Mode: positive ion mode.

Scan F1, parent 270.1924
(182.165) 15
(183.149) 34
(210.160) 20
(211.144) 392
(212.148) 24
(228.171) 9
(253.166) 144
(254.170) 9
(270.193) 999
C12H24N5O2+; most likely C12H23N5O2 as [M+H]+. No structure assigned. RT = 0.8 min.
Peak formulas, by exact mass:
183.149 = C10H19N2O+
210.160 = C11H20N3O+
211.144 = C11H19N2O2+
253.166 = C12H21N4O2+
270.193 = C12H24N5O2+ precursor
Possible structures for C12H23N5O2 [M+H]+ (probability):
cyclo(L-Leu-Arg), CC(C)CC1NC(=O)C(CCCNC(=N)N)NC1=O: 43%
CCC(C)C1NC(=O)C(CCCNC(=N)N)NC1=O (in silico): 4%
none of these: 53%

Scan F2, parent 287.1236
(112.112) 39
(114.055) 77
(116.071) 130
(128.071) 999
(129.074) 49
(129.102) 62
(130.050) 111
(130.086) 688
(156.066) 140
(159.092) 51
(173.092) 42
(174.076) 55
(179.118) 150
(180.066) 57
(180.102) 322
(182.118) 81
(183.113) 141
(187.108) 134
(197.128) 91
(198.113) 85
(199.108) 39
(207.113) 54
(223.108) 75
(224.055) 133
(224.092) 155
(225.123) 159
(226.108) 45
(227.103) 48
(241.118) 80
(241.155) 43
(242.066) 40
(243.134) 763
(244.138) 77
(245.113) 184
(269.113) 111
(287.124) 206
Composition C12H19N2O6+; not identified further. RT = 0.7 min.
Peak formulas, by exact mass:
114.055 = C5H8NO2+
116.071 = C5H10NO2+
128.071 = C6H10NO2+
129.102 = C6H13N2O+
130.050 = C5H8NO3+
130.086 = C6H12NO2+
156.066 = C7H10NO3+
159.092 = C10H11N2+
173.092 = C7H13N2O3+
174.076 = C7H12NO4+
179.118 = C10H15N2O+
180.066 = C9H10NO3+
180.102 = C10H14NO2+
182.118 = C10H16NO2+
183.113 = C9H15N2O2+
187.108 = C8H15N2O3+
197.128 = C10H17N2O2+
198.113 = C10H16NO3+
207.113 = C11H15N2O2+
223.108 = C11H15N2O3+
224.055 = C10H10NO5+
224.092 = C11H14NO4+
225.123 = C11H17N2O3+
226.108 = C11H16NO4+
227.103 = C10H15N2O4+
241.118 = C11H17N2O4+
242.066 = C10H12NO6+
243.134 = C11H19N2O4+
245.113 = C10H17N2O5+
269.113 = C12H17N2O5+
287.124 = C12H19N2O6+ precursor

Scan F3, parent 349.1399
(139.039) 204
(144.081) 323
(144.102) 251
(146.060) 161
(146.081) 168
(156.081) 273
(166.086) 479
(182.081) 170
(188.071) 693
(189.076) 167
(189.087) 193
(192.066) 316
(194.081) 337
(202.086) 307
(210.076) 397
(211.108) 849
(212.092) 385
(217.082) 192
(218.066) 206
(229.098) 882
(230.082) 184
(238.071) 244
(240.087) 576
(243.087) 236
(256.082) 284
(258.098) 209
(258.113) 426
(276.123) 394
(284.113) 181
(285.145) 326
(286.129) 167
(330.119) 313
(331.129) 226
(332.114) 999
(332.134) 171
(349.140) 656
Composition C17H21N2O6+; not identified further. RT = 0.9 min.
Peak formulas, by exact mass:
139.039 = C7H7O3+
144.081 = C10H10N+
144.102 = C7H14NO2+
146.060 = C9H8NO+
146.081 = C6H12NO3+
156.081 = C11H10N+
166.086 = C9H12NO2+
182.081 = C9H12NO3+
188.071 = C11H10NO2+
189.087 = C7H13N2O4+
192.066 = C10H10NO3+
194.081 = C10H12NO3+
202.086 = C12H12NO2+
210.076 = C10H12NO4+
211.108 = C10H15N2O3+
212.092 = C10H14NO4+
217.082 = C8H13N2O5+
218.066 = C8H12NO6+
229.098 = C13H13N2O2+
230.082 = C13H12NO3+
238.071 = C11H12NO5+
240.087 = C11H14NO5+
243.087 = C11H15O6+
256.082 = C11H14NO6+
258.098 = C11H16NO6+
258.113 = C15H16NO3+
276.123 = C15H18NO4+
284.113 = C13H18NO6+
331.129 = C17H19N2O5+
332.114 = C17H18NO6+
349.140 = C17H21N2O6+ precursor

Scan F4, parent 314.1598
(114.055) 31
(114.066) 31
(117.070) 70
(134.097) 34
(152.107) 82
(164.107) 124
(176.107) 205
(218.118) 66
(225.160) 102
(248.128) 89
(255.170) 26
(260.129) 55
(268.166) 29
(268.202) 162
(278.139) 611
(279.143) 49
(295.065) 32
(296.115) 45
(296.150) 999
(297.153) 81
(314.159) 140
C15H24NO6+; most likely C15H23NO6 as [M+H]+. No structure assigned. RT = 1.0 min.
Peak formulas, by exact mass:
117.070 = C9H9+
152.107 = C9H14NO+
164.107 = C10H14NO+
176.107 = C11H14NO+
218.118 = C13H16NO2+
248.128 = C14H18NO3+
260.129 = C15H18NO3+
278.139 = C15H20NO4+
296.150 = C15H22NO5+
314.159 = C15H24NO6+ precursor

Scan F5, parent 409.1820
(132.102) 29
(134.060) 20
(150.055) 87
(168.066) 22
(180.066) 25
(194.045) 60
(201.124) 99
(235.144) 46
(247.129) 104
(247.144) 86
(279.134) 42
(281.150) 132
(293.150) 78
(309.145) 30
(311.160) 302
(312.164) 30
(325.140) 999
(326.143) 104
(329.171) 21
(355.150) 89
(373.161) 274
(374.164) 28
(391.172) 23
C16H29N2O10+; most likely C16H28N2O10 as [M+H]+. No structure assigned. RT = 0.9 min.
Peak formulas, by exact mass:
150.055 = C8H8NO2+
194.045 = C9H8NO4+
201.124 = C9H17N2O3+
235.144 = C13H19N2O2+
247.129 = C10H19N2O5+
247.144 = C14H19N2O2+
279.134 = C14H19N2O4+
281.150 = C14H21N2O4+
293.150 = C15H21N2O4+
311.160 = C15H23N2O5+
325.140 = C15H21N2O6+
355.150 = C16H23N2O7+
373.161 = C16H25N2O8+

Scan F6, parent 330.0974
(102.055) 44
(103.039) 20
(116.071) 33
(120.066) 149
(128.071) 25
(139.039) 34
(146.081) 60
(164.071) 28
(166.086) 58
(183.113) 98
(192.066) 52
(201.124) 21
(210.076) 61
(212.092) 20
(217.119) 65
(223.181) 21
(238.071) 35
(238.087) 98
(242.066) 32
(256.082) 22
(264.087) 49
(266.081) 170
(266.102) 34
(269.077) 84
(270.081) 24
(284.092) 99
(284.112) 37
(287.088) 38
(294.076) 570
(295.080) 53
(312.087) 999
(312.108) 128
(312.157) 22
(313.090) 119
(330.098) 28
C17H16NO6+; most likely C17H15NO6 as [M+H]+. No structure assigned. RT = 0.8 min.
Peak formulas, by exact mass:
102.055 = C4H8NO2+
166.086 = C9H12NO2+
192.066 = C10H10NO3+
210.076 = C10H12NO4+
238.087 = C15H12NO2+
264.087 = C13H14NO5+
266.081 = C16H12NO3+
284.092 = C16H14NO4+
294.076 = C17H12NO4+
312.087 = C17H14NO5+
330.098 = C17H16NO6+ precursor

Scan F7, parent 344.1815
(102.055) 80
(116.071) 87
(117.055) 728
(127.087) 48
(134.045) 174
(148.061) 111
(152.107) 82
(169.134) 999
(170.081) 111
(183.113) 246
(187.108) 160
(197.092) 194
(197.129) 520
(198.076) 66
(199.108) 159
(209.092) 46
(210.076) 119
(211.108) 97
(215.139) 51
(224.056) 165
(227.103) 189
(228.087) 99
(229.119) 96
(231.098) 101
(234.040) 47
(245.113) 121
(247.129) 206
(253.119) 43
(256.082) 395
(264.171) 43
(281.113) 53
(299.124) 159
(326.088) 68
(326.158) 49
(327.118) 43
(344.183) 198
C15H26N3O6+; most likely C15H25N3O6 as [M+H]+. No structure assigned. RT = 0.6 min.
Peak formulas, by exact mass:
102.055 = C4H8NO2+
116.071 = C5H10NO2+
117.055 = C5H9O3+
127.087 = C6H11N2O+
134.045 = C4H8NO4+
148.061 = C5H10NO4+
152.107 = C9H14NO+
169.134 = C9H17N2O+
170.081 = C8H12NO3+
183.113 = C9H15N2O2+
187.108 = C8H15N2O3+
197.092 = C9H13N2O3+
197.129 = C10H17N2O2+
198.076 = C9H12NO4+
199.108 = C9H15N2O3+
209.092 = C10H13N2O3+
210.076 = C10H12NO4+
211.108 = C10H15N2O3+
215.139 = C10H19N2O3+
227.103 = C10H15N2O4+
228.087 = C10H14NO5+
229.119 = C10H17N2O4+
231.098 = C9H15N2O5+
245.113 = C10H17N2O5+
247.129 = C10H19N2O5+
253.119 = C12H17N2O4+
256.082 = C11H14NO6+
264.171 = C14H22N3O2+
281.113 = C13H17N2O5+
299.124 = C13H19N2O6+
344.183 = C15H26N3O6+ precursor

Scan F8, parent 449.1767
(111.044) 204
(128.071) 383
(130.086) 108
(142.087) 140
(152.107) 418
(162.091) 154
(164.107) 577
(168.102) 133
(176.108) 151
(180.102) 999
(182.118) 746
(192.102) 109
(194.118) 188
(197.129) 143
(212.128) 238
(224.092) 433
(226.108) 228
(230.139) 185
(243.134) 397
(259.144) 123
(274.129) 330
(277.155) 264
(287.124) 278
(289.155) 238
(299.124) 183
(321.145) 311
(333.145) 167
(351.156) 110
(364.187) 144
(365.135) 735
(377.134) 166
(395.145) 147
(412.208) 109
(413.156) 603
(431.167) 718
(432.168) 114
C18H29N2O11+; most likely C18H28N2O11 as [M+H]+. No structure assigned. RT = 0.7 min.
Peak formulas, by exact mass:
111.044 = C6H7O2+
128.071 = C6H10NO2+
130.086 = C6H12NO2+
142.087 = C7H12NO2+
152.107 = C9H14NO+
162.091 = C10H12NO+
164.107 = C10H14NO+
168.102 = C9H14NO2+
176.108 = C11H14NO+
180.102 = C10H14NO2+
182.118 = C10H16NO2+
192.102 = C11H14NO2+
194.118 = C11H16NO2+
197.129 = C10H17N2O2+
212.128 = C11H18NO3+
224.092 = C11H14NO4+
226.108 = C11H16NO4+
230.139 = C11H20NO4+
243.134 = C11H19N2O4+
259.144 = C15H19N2O2+
274.129 = C12H20NO6+
277.155 = C15H21N2O3+
287.124 = C12H19N2O6+
289.155 = C16H21N2O3+
299.124 = C13H19N2O6+
321.145 = C16H21N2O5+
333.145 = C17H21N2O5+
351.156 = C17H23N2O6+
365.135 = C17H21N2O7+
377.134 = C18H21N2O7+
395.145 = C18H23N2O8+
413.156 = C18H25N2O9+
431.167 = C18H27N2O10+

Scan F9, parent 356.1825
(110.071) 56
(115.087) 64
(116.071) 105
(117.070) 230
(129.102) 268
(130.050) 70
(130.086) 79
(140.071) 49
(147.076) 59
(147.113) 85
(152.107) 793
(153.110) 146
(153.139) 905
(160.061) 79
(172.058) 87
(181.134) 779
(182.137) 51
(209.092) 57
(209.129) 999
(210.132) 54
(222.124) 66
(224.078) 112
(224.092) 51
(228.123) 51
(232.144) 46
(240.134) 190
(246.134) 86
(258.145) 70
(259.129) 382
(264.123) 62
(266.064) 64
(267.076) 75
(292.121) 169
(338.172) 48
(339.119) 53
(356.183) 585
C16H26N3O6+; most likely C16H25N3O6 as [M+H]+. No structure assigned. RT = 0.6 min.
Peak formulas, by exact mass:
110.071 = C5H8N3+
115.087 = C5H11N2O+
116.071 = C5H10NO2+
117.070 = C9H9+
129.102 = C6H13N2O+
130.050 = C5H8NO3+
130.086 = C6H12NO2+
140.071 = C7H10NO2+
147.076 = C5H11N2O3+
147.113 = C6H15N2O2+
152.107 = C9H14NO+
153.139 = C9H17N2+
160.061 = C6H10NO4+
181.134 = C10H17N2O+
209.092 = C10H13N2O3+
209.129 = C11H17N2O2+
222.124 = C11H16N3O2+
224.092 = C11H14NO4+
228.123 = C11H18NO4+
232.144 = C13H18N3O+
240.134 = C11H18N3O3+
246.134 = C11H20NO5+
258.145 = C11H20N3O4+
259.129 = C11H19N2O5+
264.123 = C14H18NO4+
338.172 = C16H24N3O5+
356.183 = C16H26N3O6+ precursor

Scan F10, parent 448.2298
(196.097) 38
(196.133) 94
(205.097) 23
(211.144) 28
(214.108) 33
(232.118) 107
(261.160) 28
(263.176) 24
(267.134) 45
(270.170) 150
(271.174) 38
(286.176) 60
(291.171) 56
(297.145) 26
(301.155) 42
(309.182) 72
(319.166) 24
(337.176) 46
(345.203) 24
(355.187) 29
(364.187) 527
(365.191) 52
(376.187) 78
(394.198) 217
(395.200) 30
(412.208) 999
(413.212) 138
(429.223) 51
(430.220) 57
C19H34N3O9+; most likely C19H33N3O9 as [M+H]+. No structure assigned. RT = 1.2 min.
Peak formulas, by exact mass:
196.133 = C11H18NO2+
232.118 = C10H18NO5+
267.134 = C13H19N2O4+
270.170 = C14H24NO4+
286.176 = C13H24N3O4+
291.171 = C16H23N2O3+
301.155 = C17H21N2O3+
309.182 = C16H25N2O4+
337.176 = C17H25N2O5+
364.187 = C18H26N3O5+
376.187 = C19H26N3O5+
394.198 = C19H28N3O6+
412.208 = C19H30N3O7+
430.220 = C19H32N3O8+

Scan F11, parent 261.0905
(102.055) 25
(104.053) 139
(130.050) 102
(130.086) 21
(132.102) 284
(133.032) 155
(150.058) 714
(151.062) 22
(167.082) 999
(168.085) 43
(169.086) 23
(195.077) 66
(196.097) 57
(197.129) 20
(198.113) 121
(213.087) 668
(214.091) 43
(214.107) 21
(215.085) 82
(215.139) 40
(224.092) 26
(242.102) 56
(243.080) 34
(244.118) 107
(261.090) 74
Composition C10H17N2O4S+; not identified further. RT = 1.1 min.
Peak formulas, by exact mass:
104.053 = C4H10NS+
130.050 = C5H8NO3+
132.102 = C6H14NO2+
133.032 = C5H9O2S+
150.058 = C5H12NO2S+
167.082 = C8H11N2O2+
195.077 = C9H11N2O3+
196.097 = C10H14NO3+
198.113 = C10H16NO3+
213.087 = C9H13N2O4+
215.085 = C9H15N2O2S+
261.090 = C10H17N2O4S+ precursor

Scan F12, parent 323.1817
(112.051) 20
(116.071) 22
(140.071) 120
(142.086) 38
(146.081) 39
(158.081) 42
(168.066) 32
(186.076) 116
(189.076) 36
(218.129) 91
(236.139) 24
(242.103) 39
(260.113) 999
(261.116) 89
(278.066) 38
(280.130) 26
Unassigned. RT = 0.8 min

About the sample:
Sample origin: Actinobacteria bacterium OK006
Mass spectrometer: Q Exactive
Extract: methanol-water (1:1)
Medium: R2A
Method: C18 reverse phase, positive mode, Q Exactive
Material: culture supernatant
Strain: Actinobacteria bacterium OK006
Dataset: Populus trees 153 microbial isolates
